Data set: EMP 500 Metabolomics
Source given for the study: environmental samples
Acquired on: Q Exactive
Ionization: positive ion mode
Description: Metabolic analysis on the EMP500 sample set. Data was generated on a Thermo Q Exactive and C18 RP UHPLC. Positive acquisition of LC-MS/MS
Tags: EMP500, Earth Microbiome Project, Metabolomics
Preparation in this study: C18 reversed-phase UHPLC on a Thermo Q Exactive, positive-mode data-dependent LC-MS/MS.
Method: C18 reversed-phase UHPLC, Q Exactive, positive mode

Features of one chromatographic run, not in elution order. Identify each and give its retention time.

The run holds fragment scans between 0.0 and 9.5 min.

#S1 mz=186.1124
Minor (0-5%): m/z 55.0547 [C4H7+], 127.0948
Intermediate (5-30%): m/z 83.0856 [C6H11+]
Dominant (30-100%): m/z 126.0913 [C7H12NO+ loss of C2H4O2], 186.1125 [C9H16NO3+ precursor]
Annotation: Ion formula C9H16NO3+; adduct and structure open. (p = 0.99). tR 118 s.

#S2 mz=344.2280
Minor (0-5%): m/z 70.0654, 84.0808, 87.0440, 129.1021, 141.1020, 200.1393, 214.1186, 283.1743
Intermediate (5-30%): m/z 72.0810, 86.0964, 116.0707, 177.1121 [C8H17O4+], 186.1238, 327.2014 [C14H31O8+ loss of NH3]
Dominant (30-100%): m/z 89.0597 [C4H9O2+], 133.0859 [C6H13O3+]
Annotation: [M+NH4]+ of C14H30O8: heptaethylene glycol, OCCOCCOCCOCCOCCOCCOCCO. (p = 0.94). tR 99 s.
Ranked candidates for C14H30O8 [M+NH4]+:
heptaethylene glycol, OCCOCCOCCOCCOCCOCCOCCO, p=0.94
something else, p=0.06

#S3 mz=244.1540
Minor (0-5%): m/z 152.1071, 200.0752
Intermediate (5-30%): m/z 86.0963 [C5H12N+], 138.1281 [C9H16N+], 166.1230 [C10H16NO+ loss of C2H6O3], 197.0117, 226.1437 [C12H20NO3+ loss of H2O]
Dominant (30-100%): m/z 194.1174 [C11H16NO2+ loss of CH6O2]
Annotation: Ion formula C12H22NO4+; adduct and structure open. (p = 0.99). tR 121 s.

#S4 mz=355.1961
Minor (0-5%): m/z 87.0441 [C4H7O2+], 283.1762, 327.1997
Intermediate (5-30%): m/z 177.1123 [C8H17O4+]
Dominant (30-100%): m/z 73.0287 [C3H5O2+], 89.0597 [C4H9O2+], 133.0858 [C6H13O3+]
Annotation: Likely formula C15H30O9 ([M+H]+, ion C15H31O9+). (p = 0.98). tR 51 s.
Ranked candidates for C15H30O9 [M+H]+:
O=COCCOCCOCCOCCOCCOCCOCCO (in silico), p=0.22
something else, p=0.78

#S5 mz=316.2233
Minor (0-5%): m/z 87.0553 [C3H7N2O+]
Intermediate (5-30%): m/z 70.0655 [C4H8N+], 116.1069 [C6H14NO+], 171.1491 [C9H19N2O+], 199.1440 [C10H19N2O2+], 199.1804 [C11H23N2O+], 201.1231 [C9H17N2O3+], 203.1387 [C9H19N2O3+], 227.1749 [C12H23N2O2+ loss of C3H7NO2]
Dominant (30-100%): m/z 72.0810 [C4H10N+], 86.0964 [C5H12N+], 116.0705 [C5H10NO2+], 173.1284 [C8H17N2O2+]
Annotation: Likely formula C15H29N3O4 ([M+H]+, ion C15H30N3O4+). (p = 0.96). tR 88 s.

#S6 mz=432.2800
Intermediate (5-30%): m/z 72.0809, 79.9504, 112.0652, 177.1130 [C8H17O4+], 201.1245, 248.0966, 274.8163, 278.0233
Dominant (30-100%): m/z 86.0963, 89.0597 [C4H9O2+], 133.0857 [C6H13O3+]
Annotation: Ion formula C18H42NO10+; adduct and structure open. (p = 1.00). tR 63 s.

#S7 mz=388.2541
Minor (0-5%): m/z 143.1177, 173.1282
Intermediate (5-30%): m/z 70.0653, 72.0810, 129.1023, 177.1119 [C8H17O4+], 371.2281 [C16H35O9+ loss of NH3]
Dominant (30-100%): m/z 86.0964, 89.0597 [C4H9O2+], 133.0860 [C6H13O3+]
Annotation: Ion formula C16H38NO9+; adduct and structure open. (p = 0.99). tR 109 s.

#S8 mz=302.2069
Minor (0-5%): m/z 75.0554, 84.9597
Intermediate (5-30%): m/z 89.0598, 132.1019 [C6H14NO2+], 171.1124 [C8H15N2O2+], 189.1236 [C8H17N2O3+], 256.0956, 256.8821
Dominant (30-100%): m/z 86.0964 [C5H12N+], 143.1179 [C7H15N2O+]
Annotation: Likely formula C14H27N3O4 ([M+H]+, ion C14H28N3O4+). (p = 0.95). tR 119 s.
Ranked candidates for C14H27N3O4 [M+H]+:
Gly-Ile-Ile, CCC(C)C(NC(=O)C(NC(=O)CN)C(C)CC)C(=O)O, p=0.17
Gly-Leu-Ile, CCC(C)C(NC(=O)C(CC(C)C)NC(=O)CN)C(=O)O, p=0.05
Gly-Ile-Leu, CCC(C)C(NC(=O)CN)C(=O)NC(CC(C)C)C(=O)O, p=0.04
something else, p=0.74

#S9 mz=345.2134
Minor (0-5%): m/z 88.0395 [C3H6NO2+], 231.1708 [C11H23N2O3+]
Intermediate (5-30%): m/z 87.0551 [C3H7N2O+], 116.0707 [C5H10NO2+], 118.0865 [C5H12NO2+], 127.0865 [C6H11N2O+], 132.1022 [C6H14NO2+], 134.0895, 152.0709 [C8H10NO2+], 155.1178 [C8H15N2O+], 169.0972 [C8H13N2O2+], 177.1119 [C8H17O4+], 183.1131 [C9H15N2O2+], 187.1081 [C8H15N2O3+], 201.1233 [C9H17N2O3+], 214.1187 [C9H16N3O3+], 228.1343 [C10H18N3O3+], 229.1189 [C10H17N2O4+], 311.1589, 327.2016 [C15H27N4O4+ loss of H2O], 328.2043
Dominant (30-100%): m/z 72.0810 [C4H10N+], 86.0965 [C5H12N+], 89.0597 [C4H9O2+], 133.0859 [C6H13O3+], 141.1021 [C7H13N2O+], 186.1237 [C8H16N3O2+], 200.1392 [C9H18N3O2+]
Annotation: Likely formula C15H28N4O5 ([M+H]+, ion C15H29N4O5+). (p = 0.98). tR 97 s.

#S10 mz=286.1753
Minor (0-5%): m/z 84.0809, 129.1023
Intermediate (5-30%): m/z 70.0654 [C4H8N+], 72.0811 [C4H10N+], 86.0965 [C5H12N+], 171.1126 [C8H15N2O2+], 240.9100
Dominant (30-100%): m/z 116.0706 [C5H10NO2+], 143.1179 [C7H15N2O+]
Annotation: Likely formula C13H23N3O4 ([M+H]+, ion C13H24N3O4+). Class: Carboxylic acids and derivatives. (p = 0.99). tR 94 s.
Ranked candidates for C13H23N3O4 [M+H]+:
Ala-Val-Pro, CC(N)C(=O)NC(C(=O)N1CCCC1C(=O)O)C(C)C, p=0.50
Val-Ala-Pro, CC(NC(=O)C(N)C(C)C)C(=O)N1CCCC1C(=O)O, p=0.04
CC(C)CC(N)C(=O)NCC(=O)N1CCCC1C(=O)O, p=0.04
something else, p=0.42

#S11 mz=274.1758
Intermediate (5-30%): m/z 84.0809 [C5H10N+], 84.9599, 116.0707 [C5H10NO2+], 118.0858 [C5H12NO2+], 157.0972 [C7H13N2O2+], 158.9274, 165.8111, 203.1394 [C9H19N2O3+ loss of C3H5NO], 250.9388
Dominant (30-100%): m/z 72.0811 [C4H10N+], 86.0964 [C5H12N+], 115.0865 [C5H11N2O+], 129.1021 [C6H13N2O+], 132.1017 [C6H14NO2+], 143.0816 [C6H11N2O2+], 232.9273
Annotation: Likely formula C12H23N3O4 ([M+H]+, ion C12H24N3O4+). (p = 0.96). tR 52 s.

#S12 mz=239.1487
Minor (0-5%): m/z 87.0439, 151.0965, 177.1120
Intermediate (5-30%): m/z 73.0287 [C3H5O2+], 195.1226 [C8H19O5+ loss of C2H4O], 239.1485 [C10H23O6+ precursor]
Dominant (30-100%): m/z 89.0597 [C4H9O2+], 133.0859 [C6H13O3+]
Annotation: Ion formula C10H23O6+; adduct and structure open. Class: Organooxygen compounds. May be an in-source fragment. (p = 1.00). tR 74 s.

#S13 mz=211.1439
Minor (0-5%): m/z 69.0702, 83.0854, 84.9599, 94.0649, 105.0332, 114.0917 [C6H12NO+ loss of C5H7NO], 124.0755, 131.0707, 133.0856, 135.1167, 149.0599, 155.1548 [C9H19N2+ loss of C2O2], 166.1223, 168.0770, 175.0967, 184.0965
Intermediate (5-30%): m/z 70.0653 [C4H8N+], 80.9480, 87.0441, 89.0598, 98.0599 [C5H8NO+], 138.1273 [C9H16N+ loss of C2H3NO2], 183.1489 [C10H19N2O+ loss of CO], 194.0808, 194.1177 [C11H16NO2+ loss of NH3]
Dominant (30-100%): m/z 86.0965 [C5H12N+], 211.1441 [C11H19N2O2+ precursor]
Annotation: Level 3: C11H18N2O2 | [M+H]+ | Cyclo(proline-leucine) or isomer | C1CCC2C(O)=NC(CC(C)C)C(=O)N12. tR 113 s.

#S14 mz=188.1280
Minor (0-5%): m/z 82.0652, 84.0809 [C5H10N+], 86.0964, 97.0648, 139.0946
Intermediate (5-30%): m/z 69.0701 [C5H9+], 83.0856 [C6H11+], 95.0854 [C7H11+ loss of C2H7NO3], 96.0443 [C5H6NO+ loss of C4H12O2], 96.0807 [C6H10N+ loss of C3H8O3], 110.0600 [C6H8NO+ loss of C3H10O2], 140.1069 [C8H14NO+ loss of CH4O2]
Dominant (30-100%): m/z 110.0964 [C7H12N+ loss of C2H6O3], 138.0913 [C8H12NO+ loss of CH6O2], 156.1019 [C8H14NO2+ loss of CH4O], 170.1174 [C9H16NO2+ loss of H2O]
Annotation: Ion formula C9H18NO3+; adduct and structure open. (p = 1.00). tR 102 s.

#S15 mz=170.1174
Intermediate (5-30%): m/z 55.0548 [C4H7+], 67.0545 [C5H7+], 69.0701 [C5H9+], 72.0446 [C3H6NO+ loss of C6H10O], 79.0544 [C6H7+ loss of C3H9NO2], 82.0652 [C5H8N+ loss of C4H8O2], 83.0856 [C6H11+ loss of C3H5NO2], 85.0648 [C5H9O+ loss of C4H7NO], 88.9526, 89.0709, 93.0699 [C7H9+ loss of C2H7NO2], 96.0443 [C5H6NO+ loss of C4H10O], 97.0648 [C6H9O+ loss of C3H7NO], 97.1011 [C7H13+ loss of C2H3NO2], 107.0855 [C8H11+ loss of CH5NO2], 111.0804 [C7H11O+ loss of C2H5NO], 113.0962 [C7H13O+ loss of C2H3NO], 124.1123 [C8H14N+ loss of CH2O2], 125.0961 [C8H13O+ loss of CH3NO], 127.1117 [C8H15O+ loss of HNCO], 135.0805 [C9H11O+ loss of H2O + NH3], 142.1232 [C8H16NO+ loss of CO]
Dominant (30-100%): m/z 95.0855 [C7H11+ loss of C2H5NO2], 110.0600 [C6H8NO+ loss of C3H8O], 110.0964 [C7H12N+ loss of C2H4O2], 138.0914 [C8H12NO+ loss of CH4O], 140.1070 [C8H14NO+ loss of CH2O], 170.1176 [C9H16NO2+ precursor]
Annotation: Ion formula C9H16NO2+; adduct and structure open. (p = 1.00). tR 115 s.

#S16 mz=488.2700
Minor (0-5%): m/z 84.0444 [C4H6NO+], 84.0808 [C5H10N+], 155.1184, 183.1131 [C9H15N2O2+], 215.1399 [C10H19N2O3+], 258.1073, 261.1435, 357.1776 [C15H25N4O6+]
Intermediate (5-30%): m/z 70.0654 [C4H8N+], 73.0286 [C3H5O2+], 89.0597 [C4H9O2+], 102.0548 [C4H8NO2+], 129.1024 [C6H13N2O+], 132.1015 [C6H14NO2+], 143.1176 [C7H15N2O+], 157.1335 [C8H17N2O+], 159.0760 [C6H11N2O3+], 171.1125 [C8H15N2O2+], 187.0709 [C7H11N2O4+], 197.1283 [C10H17N2O2+], 200.1393 [C9H18N3O2+], 228.1339 [C10H18N3O3+], 229.1190 [C10H17N2O4+], 243.1338 [C11H19N2O4+], 286.1400 [C12H20N3O5+], 300.1543 [C13H22N3O5+]
Dominant (30-100%): m/z 72.0810 [C4H10N+], 86.0964 [C5H12N+]
Annotation: Likely formula C21H37N5O8 ([M+H]+, ion C21H38N5O8+). (p = 0.95). tR 102 s.

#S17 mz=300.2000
Minor (0-5%): m/z 72.0812, 84.0811, 87.0444, 129.1029
Intermediate (5-30%): m/z 70.0652, 86.0965, 157.1333, 177.1124
Dominant (30-100%): m/z 89.0597 [C4H9O2+], 116.0705, 133.0858 [C6H13O3+], 283.1745 [C12H27O7+ loss of NH3]
Annotation: Ion formula C12H30NO7+; adduct and structure open. (p = 1.00). tR 97 s.

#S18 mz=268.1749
Minor (0-5%): m/z 74.0604, 80.9481, 87.0441 [C4H7O2+], 90.0629, 120.0807, 134.0896
Intermediate (5-30%): m/z 74.0320, 195.1227 [C8H19O5+ loss of C3H7NO], 239.1494 [C10H23O6+ loss of CH3N]
Dominant (30-100%): m/z 73.0286 [C3H5O2+], 89.0597 [C4H9O2+], 133.0858 [C6H13O3+]
Annotation: Likely formula C11H22O6 ([M+NH4]+, ion C11H26NO6+). (p = 0.98). tR 53 s.
Ranked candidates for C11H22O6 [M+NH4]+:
CCOCCOCCOCCOCCOC=O (in silico), p=0.10
3-[2-[2-[2-(2-hydroxyethoxy)ethoxy]ethoxy]ethoxy]propanal, O=CCCOCCOCCOCCOCCO, p=0.09
2-[2-[2-[2-(oxiran-2-ylmethoxy)ethoxy]ethoxy]ethoxy]ethanol, OCCOCCOCCOCCOCC1CO1, p=0.04
something else, p=0.77

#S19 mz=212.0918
Intermediate (5-30%): m/z 70.0654 [C4H8N+], 82.9450, 84.0810 [C5H10N+], 84.9597, 84.9936, 85.0287 [C4H5O2+], 86.0965, 88.0757 [C4H10NO+], 89.0596 [C4H9O2+], 94.0647 [C6H8N+], 111.0447 [C6H7O2+], 113.9638, 120.0801 [C8H10N+ loss of C2H4O4], 129.1025, 131.9741, 133.0856, 136.0756 [C8H10NO+ loss of C2H4O3], 195.1228, 200.8892, 201.8192
Dominant (30-100%): m/z 184.0968 [C9H14NO3+ loss of CO], 194.0812 [C10H12NO3+ loss of H2O], 212.0908 [C10H14NO4+ precursor]
Annotation: Ion formula C10H14NO4+; adduct and structure open. (p = 0.94). tR 65 s.
Ranked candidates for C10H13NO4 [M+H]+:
4-[2-formyl-5-(hydroxymethyl)pyrrol-1-yl]butanoic acid, O=Cc1ccc(CO)n1CCCC(=O)O, p=0.11
Makomotine D, COC(=O)C(C)n1c(C=O)ccc1CO, p=0.05
2-(hydroxymethyl)-5-pyridin-4-yloxolane-3,4-diol, OCC1OC(c2ccncc2)C(O)C1O, p=0.04
2-[2-formyl-5-(hydroxymethyl)pyrrol-1-yl]butanoic acid, CCC(C(=O)O)n1c(C=O)ccc1CO, p=0.03
something else, p=0.77

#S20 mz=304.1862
Intermediate (5-30%): m/z 70.0653 [C4H8N+], 72.0811 [C4H10N+], 74.0567, 84.0445 [C4H6NO+], 96.9658, 97.9726, 100.0756 [C5H10NO+], 101.0706 [C4H9N2O+], 116.0706 [C5H10NO2+], 127.0860 [C6H11N2O+], 143.1315, 223.7629, 233.1494 [C10H21N2O4+ loss of C3H5NO]
Dominant (30-100%): m/z 74.0601 [C3H8NO+], 86.0964 [C5H12N+], 132.1019 [C6H14NO2+], 145.0972 [C6H13N2O2+], 173.0924 [C7H13N2O3+]
Annotation: Likely formula C13H25N3O5 ([M+H]+, ion C13H26N3O5+). (p = 0.95). tR 58 s.
Ranked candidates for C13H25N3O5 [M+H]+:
Ala-Thr-Leu, CC(C)CC(NC(=O)C(NC(=O)C(C)N)C(C)O)C(=O)O, p=0.10
Thr-Ala-Leu, CC(C)CC(NC(=O)C(C)NC(=O)C(N)C(C)O)C(=O)O, p=0.06
Ala-Thr-Ile, CCC(C)C(NC(=O)C(NC(=O)C(C)N)C(C)O)C(=O)O, p=0.04
something else, p=0.80

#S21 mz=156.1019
Minor (0-5%): m/z 55.0547 [C4H7+], 56.9652, 67.0546 [C5H7+ loss of C3H7NO2], 81.0702 [C6H9+ loss of C2H5NO2], 82.0652 [C5H8N+ loss of C3H6O2], 83.0856 [C6H11+ loss of C2H3NO2], 98.0963 [C6H12N+ loss of C2H2O2], 114.9651, 128.1069 [C7H14NO+ loss of CO], 132.9763, 133.0523
Intermediate (5-30%): m/z 69.0702 [C5H9+ loss of C3H5NO2], 72.9373, 74.9311, 90.9478, 93.0698 [C7H9+ loss of CH5NO2], 95.0855 [C7H11+ loss of CH3NO2], 97.0647 [C6H9O+ loss of C2H5NO], 110.0600 [C6H8NO+ loss of C2H6O], 110.0963 [C7H12N+ loss of CH2O2], 111.0806 [C7H11O+ loss of CH3NO], 113.9637, 115.9640, 126.0913 [C7H12NO+ loss of CH2O], 131.9742, 138.0913 [C8H12NO+ loss of H2O], 139.0753 [C8H11O2+ loss of NH3]
Dominant (30-100%): m/z 156.1020 [C8H14NO2+ precursor]
Annotation: Ion formula C8H14NO2+; adduct and structure open. May be an in-source fragment. (p = 1.00). tR 115 s.
